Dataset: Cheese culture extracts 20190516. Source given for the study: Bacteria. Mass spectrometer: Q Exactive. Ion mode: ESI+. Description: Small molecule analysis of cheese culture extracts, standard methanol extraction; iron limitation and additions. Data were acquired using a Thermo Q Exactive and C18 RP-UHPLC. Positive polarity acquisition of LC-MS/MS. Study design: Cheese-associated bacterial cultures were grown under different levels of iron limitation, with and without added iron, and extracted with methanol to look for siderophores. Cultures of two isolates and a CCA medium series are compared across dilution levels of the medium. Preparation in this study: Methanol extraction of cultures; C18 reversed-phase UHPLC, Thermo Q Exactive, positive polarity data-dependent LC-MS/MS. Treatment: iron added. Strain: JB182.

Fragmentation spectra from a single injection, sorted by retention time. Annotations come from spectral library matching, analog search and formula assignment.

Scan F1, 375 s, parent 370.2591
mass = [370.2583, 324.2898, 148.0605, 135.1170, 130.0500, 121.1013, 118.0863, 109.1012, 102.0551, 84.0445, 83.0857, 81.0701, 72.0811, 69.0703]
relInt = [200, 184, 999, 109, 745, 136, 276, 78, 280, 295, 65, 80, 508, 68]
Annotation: C20H36NO5+; most likely C20H35NO5 as [M+H]+. No structure assigned. Class: Carboxylic acids and derivatives. Estimated probability 0.92.
Annotated peaks: 69.0703 = C5H9+; 72.0811 = C4H10N+; 81.0701 = C6H9+; 83.0857 = C6H11+; 84.0445 = C4H6NO+; 102.0551 = C4H8NO2+; 109.1012 = C8H13+; 118.0863 = C5H12NO2+; 121.1013 = C9H13+; 130.0500 = C5H8NO3+; 135.1170 = C10H15+; 148.0605 = C5H10NO4+; 370.2583 = precursor

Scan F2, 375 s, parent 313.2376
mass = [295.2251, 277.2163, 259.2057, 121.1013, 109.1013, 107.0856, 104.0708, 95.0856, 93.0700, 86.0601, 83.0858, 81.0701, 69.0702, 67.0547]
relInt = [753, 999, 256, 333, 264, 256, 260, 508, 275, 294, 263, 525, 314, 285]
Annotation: Ion formula C18H33O4+; adduct and structure open. Estimated probability 1.00.
Annotated peaks: 67.0547 = C5H7+; 69.0702 = C5H9+; 81.0701 = C6H9+; 83.0858 = C6H11+; 93.0700 = C7H9+; 95.0856 = C7H11+; 107.0856 = C8H11+; 109.1013 = C8H13+; 121.1013 = C9H13+; 259.2057 = C18H27O+; 277.2163 = C18H29O2+

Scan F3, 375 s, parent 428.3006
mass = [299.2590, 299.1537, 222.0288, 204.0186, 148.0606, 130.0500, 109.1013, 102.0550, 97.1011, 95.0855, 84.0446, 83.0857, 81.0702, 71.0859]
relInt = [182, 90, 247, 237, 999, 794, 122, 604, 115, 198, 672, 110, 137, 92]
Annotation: C23H42NO6+; most likely C23H41NO6 as [M+H]+. No structure assigned. Class: Carboxylic acids and derivatives. Estimated probability 0.90.
Annotated peaks: 71.0859 = C5H11+; 81.0702 = C6H9+; 83.0857 = C6H11+; 84.0446 = C4H6NO+; 95.0855 = C7H11+; 97.1011 = C7H13+; 102.0550 = C4H8NO2+; 109.1013 = C8H13+; 130.0500 = C5H8NO3+; 148.0606 = C5H10NO4+; 299.2590 = C18H35O3+

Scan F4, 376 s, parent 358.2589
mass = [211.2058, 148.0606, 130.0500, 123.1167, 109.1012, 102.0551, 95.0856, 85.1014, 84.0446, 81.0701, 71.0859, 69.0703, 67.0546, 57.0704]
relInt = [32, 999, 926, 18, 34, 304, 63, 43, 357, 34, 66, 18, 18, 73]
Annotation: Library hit: CCCCCCCCCCCCCC(=O)NC(CCC(=O)O)C(=O)O; C19H35NO5; [M+H]+. Chain isomers are possible.
Annotated peaks: 81.0701 = C6H9+; 84.0446 = C4H6NO+; 85.1014 = C6H13+; 95.0856 = C7H11+; 102.0551 = C4H8NO2+; 109.1012 = C8H13+; 123.1167 = C9H15+; 130.0500 = C5H8NO3+; 148.0606 = C5H10NO4+; 211.2058 = C14H27O+

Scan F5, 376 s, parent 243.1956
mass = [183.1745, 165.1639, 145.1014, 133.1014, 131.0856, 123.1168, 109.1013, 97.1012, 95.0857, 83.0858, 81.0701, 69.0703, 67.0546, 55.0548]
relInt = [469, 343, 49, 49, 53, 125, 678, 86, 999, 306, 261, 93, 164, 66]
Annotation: Ion formula C14H27O3+; adduct and structure open. Estimated probability 1.00.
Annotated peaks: 55.0548 = C4H7+; 67.0546 = C5H7+; 69.0703 = C5H9+; 81.0701 = C6H9+; 83.0858 = C6H11+; 95.0857 = C7H11+; 97.1012 = C7H13+; 109.1013 = C8H13+; 123.1168 = C9H15+; 131.0856 = C10H11+; 133.1014 = C10H13+; 145.1014 = C11H13+; 165.1639 = C12H21+; 183.1745 = C12H23O+
Candidates for C14H26O3 [M+H]+, with the chance of each: [(Z)-12-hydroxydodec-9-enyl] acetate, CC(=O)OCCCCCCCCC=CCCO, p=15%; other, p=85%

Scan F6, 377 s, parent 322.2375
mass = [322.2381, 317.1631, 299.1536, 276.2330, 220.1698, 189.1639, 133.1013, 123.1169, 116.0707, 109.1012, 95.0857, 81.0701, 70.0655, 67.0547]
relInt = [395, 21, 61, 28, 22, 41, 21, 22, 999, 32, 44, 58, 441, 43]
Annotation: Level 3: related to the [M+H-H2O]+ ion of 3-hydroxylauroyl proline, CCCCCCCCCC(O)CC(=O)N1CCCC1C(=O)O, with +C2H2 (+26.0157 Da). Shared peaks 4, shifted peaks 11. Ion formula C19H32NO3+. Likely change: C2H2 more (two carbons and a double bond).
Annotated peaks: 67.0547 = C5H7+; 70.0655 = C4H8N+; 81.0701 = C6H9+; 95.0857 = C7H11+; 109.1012 = C8H13+; 116.0707 = C5H10NO2+; 123.1169 = C9H15+; 133.1013 = C10H13+; 189.1639 = C14H21+; 276.2330 = C18H30NO+; 322.2381 = precursor

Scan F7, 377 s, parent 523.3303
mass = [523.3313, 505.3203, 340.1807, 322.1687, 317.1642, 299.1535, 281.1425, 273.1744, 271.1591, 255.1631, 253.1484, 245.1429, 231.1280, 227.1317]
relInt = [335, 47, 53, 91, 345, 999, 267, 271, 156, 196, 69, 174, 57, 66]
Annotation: Unknown.

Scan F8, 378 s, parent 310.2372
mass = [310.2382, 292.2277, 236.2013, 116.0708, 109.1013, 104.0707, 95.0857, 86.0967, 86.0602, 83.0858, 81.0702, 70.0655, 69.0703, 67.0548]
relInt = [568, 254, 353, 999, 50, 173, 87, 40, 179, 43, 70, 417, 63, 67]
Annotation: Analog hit: 3-hydroxytridecanoyl proline | CCCCCCCCCCC(O)CC(=O)N1CCCC1C(=O)O | [M+H]+ | delta -18.0106 | -H2O. (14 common, 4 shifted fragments) Ion formula C18H32NO3+. The link is tentative.
Annotated peaks: 67.0548 = C5H7+; 69.0703 = C5H9+; 70.0655 = C4H8N+; 81.0702 = C6H9+; 83.0858 = C6H11+; 95.0857 = C7H11+; 109.1013 = C8H13+; 116.0708 = C5H10NO2+; 292.2277 = C18H30NO2+; 310.2382 = precursor

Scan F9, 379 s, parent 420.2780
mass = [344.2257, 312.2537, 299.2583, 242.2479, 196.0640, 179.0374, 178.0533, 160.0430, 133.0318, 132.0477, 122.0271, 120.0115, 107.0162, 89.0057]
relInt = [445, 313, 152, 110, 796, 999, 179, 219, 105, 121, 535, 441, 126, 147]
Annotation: C21H42NO5S+; most likely C21H41NO5S as [M+H]+. No structure assigned. Class: Carboxylic acids and derivatives. Estimated probability 0.93.
Annotated peaks: 89.0057 = C3H5OS+; 107.0162 = C3H7O2S+; 120.0115 = C3H6NO2S+; 122.0271 = C3H8NO2S+; 132.0477 = C5H10NOS+; 133.0318 = C5H9O2S+; 160.0430 = C6H10NO2S+; 178.0533 = C6H12NO3S+; 179.0374 = C6H11O4S+; 196.0640 = C6H14NO4S+; 242.2479 = C15H32NO+; 299.2583 = C18H35O3+; 312.2537 = C18H34NO3+; 344.2257 = C18H34NO3S+
Candidates for C21H41NO5S [M+H]+, with the chance of each: CCCCCCCCCCCCCCC(=O)NC(CSCC(O)CO)C(=O)O (in silico), p=23%; other, p=77%

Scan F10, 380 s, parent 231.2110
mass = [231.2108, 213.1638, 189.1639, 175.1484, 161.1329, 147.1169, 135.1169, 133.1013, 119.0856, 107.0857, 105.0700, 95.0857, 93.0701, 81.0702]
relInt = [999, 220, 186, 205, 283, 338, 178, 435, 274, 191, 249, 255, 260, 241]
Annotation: Ion formula C17H27+; adduct and structure open. Estimated probability 1.00.
Annotated peaks: 81.0702 = C6H9+; 93.0701 = C7H9+; 95.0857 = C7H11+; 105.0700 = C8H9+; 107.0857 = C8H11+; 119.0856 = C9H11+; 133.1013 = C10H13+; 135.1169 = C10H15+; 147.1169 = C11H15+; 161.1329 = C12H17+; 175.1484 = C13H19+; 189.1639 = C14H21+; 231.2108 = precursor

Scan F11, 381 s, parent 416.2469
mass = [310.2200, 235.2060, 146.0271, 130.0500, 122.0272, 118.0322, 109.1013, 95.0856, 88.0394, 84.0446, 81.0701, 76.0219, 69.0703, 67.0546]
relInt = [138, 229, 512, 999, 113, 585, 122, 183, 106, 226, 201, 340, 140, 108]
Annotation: C21H38NO5S+; most likely C21H37NO5S as [M+H]+. No structure assigned. Class: Carboxylic acids and derivatives. Estimated probability 0.89.
Annotated peaks: 67.0546 = C5H7+; 69.0703 = C5H9+; 76.0219 = C2H6NS+; 81.0701 = C6H9+; 84.0446 = C4H6NO+; 88.0394 = C3H6NO2+; 95.0856 = C7H11+; 109.1013 = C8H13+; 118.0322 = C4H8NOS+; 122.0272 = C3H8NO2S+; 130.0500 = C5H8NO3+; 146.0271 = C5H8NO2S+; 235.2060 = C16H27O+; 310.2200 = C18H32NOS+

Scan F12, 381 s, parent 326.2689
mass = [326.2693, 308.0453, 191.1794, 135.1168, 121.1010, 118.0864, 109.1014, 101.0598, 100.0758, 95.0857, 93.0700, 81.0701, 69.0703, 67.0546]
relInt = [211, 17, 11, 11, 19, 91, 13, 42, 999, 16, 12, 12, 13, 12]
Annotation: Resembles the [M+H]+ spectrum of a known compound (CCCCCCCCCCCCC(=O)NC(C(=O)O)C(C)C, m/z 314.2690); the precursor differs by +C. 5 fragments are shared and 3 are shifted. So [M+H]+ of C19H35NO3.
Annotated peaks: 67.0546 = C5H7+; 69.0703 = C5H9+; 81.0701 = C6H9+; 93.0700 = C7H9+; 95.0857 = C7H11+; 100.0758 = C5H10NO+; 101.0598 = C5H9O2+; 109.1014 = C8H13+; 118.0864 = C5H12NO2+; 121.1010 = C9H13+; 326.2693 = precursor
